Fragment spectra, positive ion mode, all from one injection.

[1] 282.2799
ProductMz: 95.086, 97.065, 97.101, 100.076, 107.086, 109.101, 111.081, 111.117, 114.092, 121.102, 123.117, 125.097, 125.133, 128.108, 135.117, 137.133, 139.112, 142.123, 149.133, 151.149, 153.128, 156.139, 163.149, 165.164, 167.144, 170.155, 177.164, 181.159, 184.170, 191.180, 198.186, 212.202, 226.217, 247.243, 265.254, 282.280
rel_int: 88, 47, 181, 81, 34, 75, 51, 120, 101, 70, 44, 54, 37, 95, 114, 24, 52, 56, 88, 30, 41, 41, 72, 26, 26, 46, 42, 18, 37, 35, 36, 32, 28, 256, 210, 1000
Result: FA 18:1 amide, C18H35NO, [M+H]+ (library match). Observed at 1653 s.
Peak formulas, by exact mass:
  95.086: C7H11+ (C11H25NO lost)
  97.065: C6H9O+ (C12H27N lost)
  97.101: C7H13+ (C11H23NO lost)
  100.076: C5H10NO+ (C13H26 lost)
  107.086: C8H11+ (C10H25NO lost)
  109.101: C8H13+ (C10H23NO lost)
  111.081: C7H11O+ (C11H25N lost)
  111.117: C8H15+ (C10H21NO lost)
  114.092: C6H12NO+ (C12H24 lost)
  121.102: C9H13+ (C9H23NO lost)
  123.117: C9H15+ (C9H21NO lost)
  125.097: C8H13O+ (C10H23N lost)
  125.133: C9H17+ (C9H19NO lost)
  128.108: C7H14NO+ (C11H22 lost)
  135.117: C10H15+ (C8H21NO lost)
  137.133: C10H17+ (C8H19NO lost)
  139.112: C9H15O+ (C9H21N lost)
  142.123: C8H16NO+ (C10H20 lost)
  149.133: C11H17+ (C7H19NO lost)
  151.149: C11H19+ (C7H17NO lost)
  153.128: C10H17O+ (C8H19N lost)
  156.139: C9H18NO+ (C9H18 lost)
  165.164: C12H21+ (C6H15NO lost)
  167.144: C11H19O+ (C7H17N lost)
  170.155: C10H20NO+ (C8H16 lost)
  181.159: C12H21O+ (C6H15N lost)
  184.170: C11H22NO+ (C7H14 lost)
  198.186: C12H24NO+ (C6H12 lost)
  212.202: C13H26NO+ (C5H10 lost)
  226.217: C14H28NO+ (C4H8 lost)
  247.243: C18H31+ (H2O + NH3 lost)
  265.254: C18H33O+ (NH3 lost)
  282.280: precursor

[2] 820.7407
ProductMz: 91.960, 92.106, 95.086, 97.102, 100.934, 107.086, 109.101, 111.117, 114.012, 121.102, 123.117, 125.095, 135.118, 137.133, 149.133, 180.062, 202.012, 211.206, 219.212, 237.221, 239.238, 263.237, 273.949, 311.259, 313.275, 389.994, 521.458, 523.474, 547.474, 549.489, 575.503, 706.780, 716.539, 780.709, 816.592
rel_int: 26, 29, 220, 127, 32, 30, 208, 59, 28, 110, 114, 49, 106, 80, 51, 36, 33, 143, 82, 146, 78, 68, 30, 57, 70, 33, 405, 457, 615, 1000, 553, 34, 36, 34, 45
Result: Level 3: TG 48:2 | C51H94O6 | [M+NH4]+. Observed at 1648 s.
Peak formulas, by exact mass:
  95.086: C7H11+
  97.102: C7H13+
  109.101: C8H13+
  111.117: C8H15+
  121.102: C9H13+
  123.117: C9H15+
  135.118: C10H15+
  137.133: C10H17+
  149.133: C11H17+
  211.206: C14H27O+
  219.212: C16H27+
  239.238: C16H31O+
  263.237: C18H31O+
  311.259: C19H35O3+
  313.275: C19H37O3+
  521.458: C33H61O4+
  523.474: C33H63O4+
  547.474: C35H63O4+
  549.489: C35H65O4+
  575.503: C37H67O4+

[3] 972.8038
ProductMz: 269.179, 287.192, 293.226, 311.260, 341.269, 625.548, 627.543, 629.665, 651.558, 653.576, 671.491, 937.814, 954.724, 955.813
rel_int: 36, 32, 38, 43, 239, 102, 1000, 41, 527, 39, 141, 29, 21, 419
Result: Ion formula C63H106NO6+; adduct and structure open. Likely class: Glycerolipids. Observed at 1652 s.
Peak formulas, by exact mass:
  311.260: C19H35O3+
  341.269: C20H37O4+
  651.558: C40H75O6+
  671.491: C44H65NO4+•

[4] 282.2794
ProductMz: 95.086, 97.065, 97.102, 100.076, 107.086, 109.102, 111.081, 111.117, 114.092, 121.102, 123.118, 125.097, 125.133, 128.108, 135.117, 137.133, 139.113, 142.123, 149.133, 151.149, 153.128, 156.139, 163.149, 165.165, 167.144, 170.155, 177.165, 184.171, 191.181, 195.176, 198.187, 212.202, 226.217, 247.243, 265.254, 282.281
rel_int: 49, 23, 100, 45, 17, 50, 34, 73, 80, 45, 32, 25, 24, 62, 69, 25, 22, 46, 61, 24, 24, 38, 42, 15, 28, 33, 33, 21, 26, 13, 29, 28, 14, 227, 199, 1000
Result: FA 18:1 amide, C18H35NO, [M+H]+ (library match). (fatty acid amide). Observed at 1663 s.
Peak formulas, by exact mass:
  95.086: C7H11+ (C11H25NO lost)
  97.065: C6H9O+ (C12H27N lost)
  97.102: C7H13+ (C11H23NO lost)
  100.076: C5H10NO+ (C13H26 lost)
  107.086: C8H11+ (C10H25NO lost)
  109.102: C8H13+ (C10H23NO lost)
  111.081: C7H11O+ (C11H25N lost)
  111.117: C8H15+ (C10H21NO lost)
  114.092: C6H12NO+ (C12H24 lost)
  121.102: C9H13+ (C9H23NO lost)
  123.118: C9H15+ (C9H21NO lost)
  125.097: C8H13O+ (C10H23N lost)
  125.133: C9H17+ (C9H19NO lost)
  128.108: C7H14NO+ (C11H22 lost)
  135.117: C10H15+ (C8H21NO lost)
  137.133: C10H17+ (C8H19NO lost)
  139.113: C9H15O+ (C9H21N lost)
  142.123: C8H16NO+ (C10H20 lost)
  149.133: C11H17+ (C7H19NO lost)
  151.149: C11H19+ (C7H17NO lost)
  153.128: C10H17O+ (C8H19N lost)
  156.139: C9H18NO+ (C9H18 lost)
  165.165: C12H21+ (C6H15NO lost)
  167.144: C11H19O+ (C7H17N lost)
  170.155: C10H20NO+ (C8H16 lost)
  184.171: C11H22NO+ (C7H14 lost)
  195.176: C13H23O+ (C5H13N lost)
  198.187: C12H24NO+ (C6H12 lost)
  212.202: C13H26NO+ (C5H10 lost)
  226.217: C14H28NO+ (C4H8 lost)
  247.243: C18H31+ (H2O + NH3 lost)
  265.254: C18H33O+ (NH3 lost)
  282.281: precursor

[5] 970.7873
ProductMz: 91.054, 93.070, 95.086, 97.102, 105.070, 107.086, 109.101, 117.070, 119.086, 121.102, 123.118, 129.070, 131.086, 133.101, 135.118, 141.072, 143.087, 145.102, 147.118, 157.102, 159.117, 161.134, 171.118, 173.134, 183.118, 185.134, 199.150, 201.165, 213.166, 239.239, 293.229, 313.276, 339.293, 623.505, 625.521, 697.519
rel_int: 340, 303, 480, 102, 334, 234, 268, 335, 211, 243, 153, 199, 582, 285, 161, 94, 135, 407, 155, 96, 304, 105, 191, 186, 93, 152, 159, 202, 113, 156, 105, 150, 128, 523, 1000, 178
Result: Lipid: TG 60:11 (C63H100O6, [M+NH4]+). Observed at 1617 s.
Peak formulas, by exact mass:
  91.054: C7H7+
  93.070: C7H9+
  95.086: C7H11+
  97.102: C7H13+
  105.070: C8H9+
  107.086: C8H11+
  109.101: C8H13+
  117.070: C9H9+
  119.086: C9H11+
  121.102: C9H13+
  123.118: C9H15+
  129.070: C10H9+
  131.086: C10H11+
  133.101: C10H13+
  135.118: C10H15+
  143.087: C11H11+
  145.102: C11H13+
  147.118: C11H15+
  157.102: C12H13+
  159.117: C12H15+
  161.134: C12H17+
  171.118: C13H15+
  173.134: C13H17+
  183.118: C14H15+
  201.165: C15H21+
  313.276: C22H35N+•
  339.293: C24H37N+•
  623.505: C41H67O4+
  625.521: C41H69O4+
  697.519: C47H69O4+

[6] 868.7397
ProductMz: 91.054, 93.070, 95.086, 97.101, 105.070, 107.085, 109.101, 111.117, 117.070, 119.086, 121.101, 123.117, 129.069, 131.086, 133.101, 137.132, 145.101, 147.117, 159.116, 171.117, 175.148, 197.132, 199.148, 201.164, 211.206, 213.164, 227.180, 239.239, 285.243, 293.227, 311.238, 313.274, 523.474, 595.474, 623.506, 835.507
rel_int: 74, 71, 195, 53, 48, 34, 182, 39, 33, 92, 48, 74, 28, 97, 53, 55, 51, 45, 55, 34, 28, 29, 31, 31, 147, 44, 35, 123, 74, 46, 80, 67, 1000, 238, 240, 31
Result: [M+NH4]+ of TG 52:6, C55H94O6 (rule-based lipid annotation). Observed at 1626 s.
Peak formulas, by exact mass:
  91.054: C7H7+
  93.070: C7H9+
  95.086: C7H11+
  97.101: C7H13+
  105.070: C8H9+
  109.101: C8H13+
  119.086: C9H11+
  121.101: C9H13+
  123.117: C9H15+
  131.086: C10H11+
  133.101: C10H13+
  137.132: C10H17+
  145.101: C11H13+
  147.117: C11H15+
  159.116: C12H15+
  211.206: C14H27O+
  213.164: C16H21+
  285.243: C17H33O3+
  293.227: C22H29+
  311.238: C22H31O+
  313.274: C19H37O3+
  523.474: C33H63O4+
  595.474: C39H63O4+
  623.506: C41H67O4+

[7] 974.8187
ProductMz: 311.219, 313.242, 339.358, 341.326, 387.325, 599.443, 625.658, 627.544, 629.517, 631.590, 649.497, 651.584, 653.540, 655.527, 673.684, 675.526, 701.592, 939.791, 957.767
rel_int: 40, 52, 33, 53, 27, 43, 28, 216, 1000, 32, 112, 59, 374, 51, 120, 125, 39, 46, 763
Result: Ion formula C63H108NO6+; adduct and structure open. Likely class: Glycerolipids. Observed at 1660 s.
Peak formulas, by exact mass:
  629.517: C40H69O5+
  653.540: C42H71NO4+•
  675.526: C44H69NO4+•

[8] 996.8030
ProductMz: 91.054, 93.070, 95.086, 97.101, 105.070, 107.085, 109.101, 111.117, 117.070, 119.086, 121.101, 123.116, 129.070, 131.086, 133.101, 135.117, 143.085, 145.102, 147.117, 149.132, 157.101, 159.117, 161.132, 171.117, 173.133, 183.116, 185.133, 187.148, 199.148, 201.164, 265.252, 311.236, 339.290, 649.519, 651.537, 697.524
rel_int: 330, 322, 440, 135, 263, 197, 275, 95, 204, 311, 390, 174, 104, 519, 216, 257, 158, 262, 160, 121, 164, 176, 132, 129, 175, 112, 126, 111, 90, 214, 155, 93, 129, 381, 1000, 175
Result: Lipid: TG 62:12 (C65H102O6, [M+NH4]+). Observed at 1618 s.
Peak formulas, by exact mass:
  91.054: C7H7+
  93.070: C7H9+
  95.086: C7H11+
  97.101: C7H13+
  105.070: C8H9+
  107.085: C8H11+
  109.101: C8H13+
  111.117: C8H15+
  117.070: C9H9+
  119.086: C9H11+
  121.101: C9H13+
  123.116: C9H15+
  129.070: C10H9+
  131.086: C10H11+
  133.101: C10H13+
  135.117: C10H15+
  143.085: C11H11+
  145.102: C11H13+
  147.117: C11H15+
  149.132: C11H17+
  157.101: C12H13+
  159.117: C12H15+
  171.117: C13H15+
  173.133: C13H17+
  185.133: C14H17+
  187.148: C14H19+
  199.148: C15H19+
  201.164: C15H21+
  339.290: C21H39O3+
  649.519: C43H69O4+
  651.537: C43H71O4+

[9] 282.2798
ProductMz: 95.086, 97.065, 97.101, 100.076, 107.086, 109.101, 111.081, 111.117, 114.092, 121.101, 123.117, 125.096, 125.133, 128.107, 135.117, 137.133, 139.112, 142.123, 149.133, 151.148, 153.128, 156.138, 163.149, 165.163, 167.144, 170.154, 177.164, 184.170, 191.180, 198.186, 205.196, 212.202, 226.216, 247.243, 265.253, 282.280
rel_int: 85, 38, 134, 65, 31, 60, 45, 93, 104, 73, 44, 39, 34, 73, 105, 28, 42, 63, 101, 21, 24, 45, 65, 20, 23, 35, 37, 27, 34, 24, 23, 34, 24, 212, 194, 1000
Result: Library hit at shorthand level: FA 18:1 amide | C18H35NO | [M+H]+. Observed at 1565 s.
Peak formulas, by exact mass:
  95.086: C7H11+ (C11H25NO lost)
  97.065: C6H9O+ (C12H27N lost)
  97.101: C7H13+ (C11H23NO lost)
  100.076: C5H10NO+ (C13H26 lost)
  107.086: C8H11+ (C10H25NO lost)
  109.101: C8H13+ (C10H23NO lost)
  111.081: C7H11O+ (C11H25N lost)
  111.117: C8H15+ (C10H21NO lost)
  114.092: C6H12NO+ (C12H24 lost)
  121.101: C9H13+ (C9H23NO lost)
  123.117: C9H15+ (C9H21NO lost)
  125.096: C8H13O+ (C10H23N lost)
  125.133: C9H17+ (C9H19NO lost)
  128.107: C7H14NO+ (C11H22 lost)
  135.117: C10H15+ (C8H21NO lost)
  137.133: C10H17+ (C8H19NO lost)
  139.112: C9H15O+ (C9H21N lost)
  142.123: C8H16NO+ (C10H20 lost)
  149.133: C11H17+ (C7H19NO lost)
  151.148: C11H19+ (C7H17NO lost)
  153.128: C10H17O+ (C8H19N lost)
  156.138: C9H18NO+ (C9H18 lost)
  165.163: C12H21+ (C6H15NO lost)
  167.144: C11H19O+ (C7H17N lost)
  170.154: C10H20NO+ (C8H16 lost)
  184.170: C11H22NO+ (C7H14 lost)
  198.186: C12H24NO+ (C6H12 lost)
  212.202: C13H26NO+ (C5H10 lost)
  226.216: C14H28NO+ (C4H8 lost)
  247.243: C18H31+ (H2O + NH3 lost)
  265.253: C18H33O+ (NH3 lost)
  282.280: precursor

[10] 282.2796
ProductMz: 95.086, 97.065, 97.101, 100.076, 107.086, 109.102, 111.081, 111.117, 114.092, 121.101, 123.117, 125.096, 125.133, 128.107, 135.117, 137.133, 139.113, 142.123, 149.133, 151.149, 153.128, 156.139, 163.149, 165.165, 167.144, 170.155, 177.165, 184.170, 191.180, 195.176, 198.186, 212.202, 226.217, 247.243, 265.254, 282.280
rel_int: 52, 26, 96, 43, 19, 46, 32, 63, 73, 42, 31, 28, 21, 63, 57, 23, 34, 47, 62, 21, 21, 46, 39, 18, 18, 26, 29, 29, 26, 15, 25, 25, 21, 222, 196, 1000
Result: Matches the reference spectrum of FA 18:1 amide: C18H35NO, ion [M+H]+. Observed at 1586 s.
Peak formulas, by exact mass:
  95.086: C7H11+ (C11H25NO lost)
  97.065: C6H9O+ (C12H27N lost)
  97.101: C7H13+ (C11H23NO lost)
  100.076: C5H10NO+ (C13H26 lost)
  107.086: C8H11+ (C10H25NO lost)
  109.102: C8H13+ (C10H23NO lost)
  111.081: C7H11O+ (C11H25N lost)
  111.117: C8H15+ (C10H21NO lost)
  114.092: C6H12NO+ (C12H24 lost)
  121.101: C9H13+ (C9H23NO lost)
  123.117: C9H15+ (C9H21NO lost)
  125.096: C8H13O+ (C10H23N lost)
  125.133: C9H17+ (C9H19NO lost)
  128.107: C7H14NO+ (C11H22 lost)
  135.117: C10H15+ (C8H21NO lost)
  137.133: C10H17+ (C8H19NO lost)
  139.113: C9H15O+ (C9H21N lost)
  142.123: C8H16NO+ (C10H20 lost)
  149.133: C11H17+ (C7H19NO lost)
  151.149: C11H19+ (C7H17NO lost)
  153.128: C10H17O+ (C8H19N lost)
  156.139: C9H18NO+ (C9H18 lost)
  165.165: C12H21+ (C6H15NO lost)
  167.144: C11H19O+ (C7H17N lost)
  170.155: C10H20NO+ (C8H16 lost)
  184.170: C11H22NO+ (C7H14 lost)
  195.176: C13H23O+ (C5H13N lost)
  198.186: C12H24NO+ (C6H12 lost)
  212.202: C13H26NO+ (C5H10 lost)
  226.217: C14H28NO+ (C4H8 lost)
  247.243: C18H31+ (H2O + NH3 lost)
  265.254: C18H33O+ (NH3 lost)
  282.280: precursor

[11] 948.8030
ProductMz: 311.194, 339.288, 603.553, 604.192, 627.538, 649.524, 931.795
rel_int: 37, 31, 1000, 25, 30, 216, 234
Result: Tentative composition C61H106NO6+. Observed at 1654 s.
Peak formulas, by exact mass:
  603.553: C43H71O+

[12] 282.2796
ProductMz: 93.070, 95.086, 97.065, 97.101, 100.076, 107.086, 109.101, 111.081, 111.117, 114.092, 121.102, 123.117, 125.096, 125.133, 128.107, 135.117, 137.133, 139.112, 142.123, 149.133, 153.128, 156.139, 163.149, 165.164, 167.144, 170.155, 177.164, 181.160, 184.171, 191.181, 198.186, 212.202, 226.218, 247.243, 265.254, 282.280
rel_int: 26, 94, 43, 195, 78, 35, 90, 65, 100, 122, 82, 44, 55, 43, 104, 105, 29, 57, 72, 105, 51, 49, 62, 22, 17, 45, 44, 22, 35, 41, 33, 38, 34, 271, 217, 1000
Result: [M+H]+ of FA 18:1 amide, C18H35NO; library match, given at the level the spectrum supports. Observed at 1621 s.
Peak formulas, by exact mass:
  93.070: C7H9+ (C11H27NO lost)
  95.086: C7H11+ (C11H25NO lost)
  97.065: C6H9O+ (C12H27N lost)
  97.101: C7H13+ (C11H23NO lost)
  100.076: C5H10NO+ (C13H26 lost)
  107.086: C8H11+ (C10H25NO lost)
  109.101: C8H13+ (C10H23NO lost)
  111.081: C7H11O+ (C11H25N lost)
  111.117: C8H15+ (C10H21NO lost)
  114.092: C6H12NO+ (C12H24 lost)
  121.102: C9H13+ (C9H23NO lost)
  123.117: C9H15+ (C9H21NO lost)
  125.096: C8H13O+ (C10H23N lost)
  125.133: C9H17+ (C9H19NO lost)
  128.107: C7H14NO+ (C11H22 lost)
  135.117: C10H15+ (C8H21NO lost)
  137.133: C10H17+ (C8H19NO lost)
  139.112: C9H15O+ (C9H21N lost)
  142.123: C8H16NO+ (C10H20 lost)
  149.133: C11H17+ (C7H19NO lost)
  153.128: C10H17O+ (C8H19N lost)
  156.139: C9H18NO+ (C9H18 lost)
  165.164: C12H21+ (C6H15NO lost)
  167.144: C11H19O+ (C7H17N lost)
  170.155: C10H20NO+ (C8H16 lost)
  181.160: C12H21O+ (C6H15N lost)
  184.171: C11H22NO+ (C7H14 lost)
  198.186: C12H24NO+ (C6H12 lost)
  212.202: C13H26NO+ (C5H10 lost)
  226.218: C14H28NO+ (C4H8 lost)
  247.243: C18H31+ (H2O + NH3 lost)
  265.254: C18H33O+ (NH3 lost)
  282.280: precursor

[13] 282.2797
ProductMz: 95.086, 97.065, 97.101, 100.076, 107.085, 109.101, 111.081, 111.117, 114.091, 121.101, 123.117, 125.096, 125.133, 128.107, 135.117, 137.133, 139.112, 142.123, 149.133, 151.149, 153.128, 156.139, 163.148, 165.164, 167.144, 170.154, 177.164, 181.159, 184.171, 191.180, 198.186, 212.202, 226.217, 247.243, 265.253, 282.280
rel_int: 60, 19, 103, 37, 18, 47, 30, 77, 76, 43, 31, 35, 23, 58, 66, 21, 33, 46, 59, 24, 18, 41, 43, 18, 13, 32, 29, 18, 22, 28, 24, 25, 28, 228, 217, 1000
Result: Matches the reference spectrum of FA 18:1 amide: C18H35NO, ion [M+H]+. Observed at 1599 s.
Peak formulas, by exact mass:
  95.086: C7H11+ (C11H25NO lost)
  97.065: C6H9O+ (C12H27N lost)
  97.101: C7H13+ (C11H23NO lost)
  100.076: C5H10NO+ (C13H26 lost)
  107.085: C8H11+ (C10H25NO lost)
  109.101: C8H13+ (C10H23NO lost)
  111.081: C7H11O+ (C11H25N lost)
  111.117: C8H15+ (C10H21NO lost)
  114.091: C6H12NO+ (C12H24 lost)
  121.101: C9H13+ (C9H23NO lost)
  123.117: C9H15+ (C9H21NO lost)
  125.096: C8H13O+ (C10H23N lost)
  125.133: C9H17+ (C9H19NO lost)
  128.107: C7H14NO+ (C11H22 lost)
  135.117: C10H15+ (C8H21NO lost)
  137.133: C10H17+ (C8H19NO lost)
  139.112: C9H15O+ (C9H21N lost)
  142.123: C8H16NO+ (C10H20 lost)
  149.133: C11H17+ (C7H19NO lost)
  151.149: C11H19+ (C7H17NO lost)
  153.128: C10H17O+ (C8H19N lost)
  156.139: C9H18NO+ (C9H18 lost)
  165.164: C12H21+ (C6H15NO lost)
  167.144: C11H19O+ (C7H17N lost)
  170.154: C10H20NO+ (C8H16 lost)
  181.159: C12H21O+ (C6H15N lost)
  184.171: C11H22NO+ (C7H14 lost)
  198.186: C12H24NO+ (C6H12 lost)
  212.202: C13H26NO+ (C5H10 lost)
  226.217: C14H28NO+ (C4H8 lost)
  247.243: C18H31+ (H2O + NH3 lost)
  265.253: C18H33O+ (NH3 lost)
  282.280: precursor

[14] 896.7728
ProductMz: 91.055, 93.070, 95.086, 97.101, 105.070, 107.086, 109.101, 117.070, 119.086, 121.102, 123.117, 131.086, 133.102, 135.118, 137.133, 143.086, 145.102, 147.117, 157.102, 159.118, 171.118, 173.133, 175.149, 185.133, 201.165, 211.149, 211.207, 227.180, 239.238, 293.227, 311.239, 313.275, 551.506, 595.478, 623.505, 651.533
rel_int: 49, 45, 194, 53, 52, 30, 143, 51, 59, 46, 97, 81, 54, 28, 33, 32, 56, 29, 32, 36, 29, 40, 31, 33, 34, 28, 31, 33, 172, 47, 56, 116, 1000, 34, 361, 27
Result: Lipid: TG 54:6 (C57H98O6, [M+NH4]+). Observed at 1657 s.
Peak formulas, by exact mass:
  91.055: C7H7+
  93.070: C7H9+
  95.086: C7H11+
  97.101: C7H13+
  105.070: C8H9+
  109.101: C8H13+
  117.070: C9H9+
  119.086: C9H11+
  121.102: C9H13+
  123.117: C9H15+
  131.086: C10H11+
  133.102: C10H13+
  145.102: C11H13+
  173.133: C13H17+
  239.238: C16H31O+
  293.227: C22H29+
  313.275: C19H37O3+
  551.506: C35H67O4+
  623.505: C41H67O4+

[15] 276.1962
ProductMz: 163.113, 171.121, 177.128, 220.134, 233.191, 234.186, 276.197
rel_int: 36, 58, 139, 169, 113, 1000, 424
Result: Ion formula C17H26NO2+; adduct and structure open. Observed at 1587 s.
Peak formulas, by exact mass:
  177.128: C12H17O+ (C5H9NO lost)
  220.134: C13H18NO2+ (C4H8 lost)
  233.191: C16H25O+ (HNCO lost)
  234.186: C15H24NO+ (C2H2O lost)
  276.197: precursor

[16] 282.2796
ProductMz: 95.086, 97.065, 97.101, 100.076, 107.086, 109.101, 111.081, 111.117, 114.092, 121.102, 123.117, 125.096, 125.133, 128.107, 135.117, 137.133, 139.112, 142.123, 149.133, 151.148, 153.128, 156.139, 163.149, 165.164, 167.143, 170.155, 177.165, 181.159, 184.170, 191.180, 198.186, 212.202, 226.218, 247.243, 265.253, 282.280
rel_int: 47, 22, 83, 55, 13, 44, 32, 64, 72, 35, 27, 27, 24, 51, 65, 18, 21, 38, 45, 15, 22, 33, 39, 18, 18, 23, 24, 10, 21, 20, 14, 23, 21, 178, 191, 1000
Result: [M+H]+ of FA 18:1 amide, C18H35NO; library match, given at the level the spectrum supports. Observed at 1576 s.
Peak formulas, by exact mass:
  95.086: C7H11+ (C11H25NO lost)
  97.065: C6H9O+ (C12H27N lost)
  97.101: C7H13+ (C11H23NO lost)
  100.076: C5H10NO+ (C13H26 lost)
  107.086: C8H11+ (C10H25NO lost)
  109.101: C8H13+ (C10H23NO lost)
  111.081: C7H11O+ (C11H25N lost)
  111.117: C8H15+ (C10H21NO lost)
  114.092: C6H12NO+ (C12H24 lost)
  121.102: C9H13+ (C9H23NO lost)
  123.117: C9H15+ (C9H21NO lost)
  125.096: C8H13O+ (C10H23N lost)
  125.133: C9H17+ (C9H19NO lost)
  128.107: C7H14NO+ (C11H22 lost)
  135.117: C10H15+ (C8H21NO lost)
  137.133: C10H17+ (C8H19NO lost)
  139.112: C9H15O+ (C9H21N lost)
  142.123: C8H16NO+ (C10H20 lost)
  149.133: C11H17+ (C7H19NO lost)
  151.148: C11H19+ (C7H17NO lost)
  153.128: C10H17O+ (C8H19N lost)
  156.139: C9H18NO+ (C9H18 lost)
  165.164: C12H21+ (C6H15NO lost)
  167.143: C11H19O+ (C7H17N lost)
  170.155: C10H20NO+ (C8H16 lost)
  181.159: C12H21O+ (C6H15N lost)
  184.170: C11H22NO+ (C7H14 lost)
  198.186: C12H24NO+ (C6H12 lost)
  212.202: C13H26NO+ (C5H10 lost)
  226.218: C14H28NO+ (C4H8 lost)
  247.243: C18H31+ (H2O + NH3 lost)
  265.253: C18H33O+ (NH3 lost)
  282.280: precursor

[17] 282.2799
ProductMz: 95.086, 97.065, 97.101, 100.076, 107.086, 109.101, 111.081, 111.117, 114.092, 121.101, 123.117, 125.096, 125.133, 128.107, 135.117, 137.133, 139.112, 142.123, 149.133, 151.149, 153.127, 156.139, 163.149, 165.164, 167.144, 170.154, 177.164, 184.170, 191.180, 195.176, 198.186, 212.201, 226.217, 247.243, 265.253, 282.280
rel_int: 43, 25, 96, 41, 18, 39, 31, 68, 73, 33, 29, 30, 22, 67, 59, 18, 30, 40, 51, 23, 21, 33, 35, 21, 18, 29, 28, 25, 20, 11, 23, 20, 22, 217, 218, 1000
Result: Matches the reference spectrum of FA 18:1 amide: C18H35NO, ion [M+H]+. Compound class: fatty acid amide. Observed at 1610 s.
Peak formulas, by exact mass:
  95.086: C7H11+ (C11H25NO lost)
  97.065: C6H9O+ (C12H27N lost)
  97.101: C7H13+ (C11H23NO lost)
  100.076: C5H10NO+ (C13H26 lost)
  107.086: C8H11+ (C10H25NO lost)
  109.101: C8H13+ (C10H23NO lost)
  111.081: C7H11O+ (C11H25N lost)
  111.117: C8H15+ (C10H21NO lost)
  114.092: C6H12NO+ (C12H24 lost)
  121.101: C9H13+ (C9H23NO lost)
  123.117: C9H15+ (C9H21NO lost)
  125.096: C8H13O+ (C10H23N lost)
  125.133: C9H17+ (C9H19NO lost)
  128.107: C7H14NO+ (C11H22 lost)
  135.117: C10H15+ (C8H21NO lost)
  137.133: C10H17+ (C8H19NO lost)
  139.112: C9H15O+ (C9H21N lost)
  142.123: C8H16NO+ (C10H20 lost)
  149.133: C11H17+ (C7H19NO lost)
  151.149: C11H19+ (C7H17NO lost)
  153.127: C10H17O+ (C8H19N lost)
  156.139: C9H18NO+ (C9H18 lost)
  165.164: C12H21+ (C6H15NO lost)
  167.144: C11H19O+ (C7H17N lost)
  170.154: C10H20NO+ (C8H16 lost)
  184.170: C11H22NO+ (C7H14 lost)
  198.186: C12H24NO+ (C6H12 lost)
  212.201: C13H26NO+ (C5H10 lost)
  226.217: C14H28NO+ (C4H8 lost)
  247.243: C18H31+ (H2O + NH3 lost)
  265.253: C18H33O+ (NH3 lost)
  282.280: precursor

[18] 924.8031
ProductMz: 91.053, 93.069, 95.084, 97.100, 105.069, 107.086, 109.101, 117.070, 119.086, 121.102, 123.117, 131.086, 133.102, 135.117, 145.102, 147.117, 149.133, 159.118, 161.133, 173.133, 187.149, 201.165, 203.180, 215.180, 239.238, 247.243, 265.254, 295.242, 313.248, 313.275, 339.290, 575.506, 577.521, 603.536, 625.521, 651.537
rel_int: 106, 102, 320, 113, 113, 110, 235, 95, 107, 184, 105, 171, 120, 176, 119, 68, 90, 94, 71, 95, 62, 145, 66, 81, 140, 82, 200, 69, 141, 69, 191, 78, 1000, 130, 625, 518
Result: Level 3: TG 56:6 | C59H102O6 | [M+NH4]+. Observed at 1665 s.
Peak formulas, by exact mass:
  107.086: C8H11+
  109.101: C8H13+
  117.070: C9H9+
  119.086: C9H11+
  121.102: C9H13+
  123.117: C9H15+
  131.086: C10H11+
  133.102: C10H13+
  135.117: C10H15+
  145.102: C11H13+
  147.117: C11H15+
  149.133: C11H17+
  159.118: C12H15+
  161.133: C12H17+
  173.133: C13H17+
  187.149: C14H19+
  201.165: C15H21+
  203.180: C15H23+
  215.180: C16H23+
  239.238: C16H31O+
  247.243: C18H31+
  265.254: C18H33O+
  295.242: C22H31+
  313.275: C19H37O3+
  339.290: C21H39O3+
  575.506: C37H67O4+
  577.521: C37H69O4+
  603.536: C39H71O4+
  625.521: C41H69O4+
  651.537: C43H71O4+

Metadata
Organism: Homo sapiens
Acquired on: LTQ Orbitrap Velos
This injection: material: cells; treatment: SARS-CoV-2 infection (USA-WA1/2020); strain: HEK293T-ACE2
Title: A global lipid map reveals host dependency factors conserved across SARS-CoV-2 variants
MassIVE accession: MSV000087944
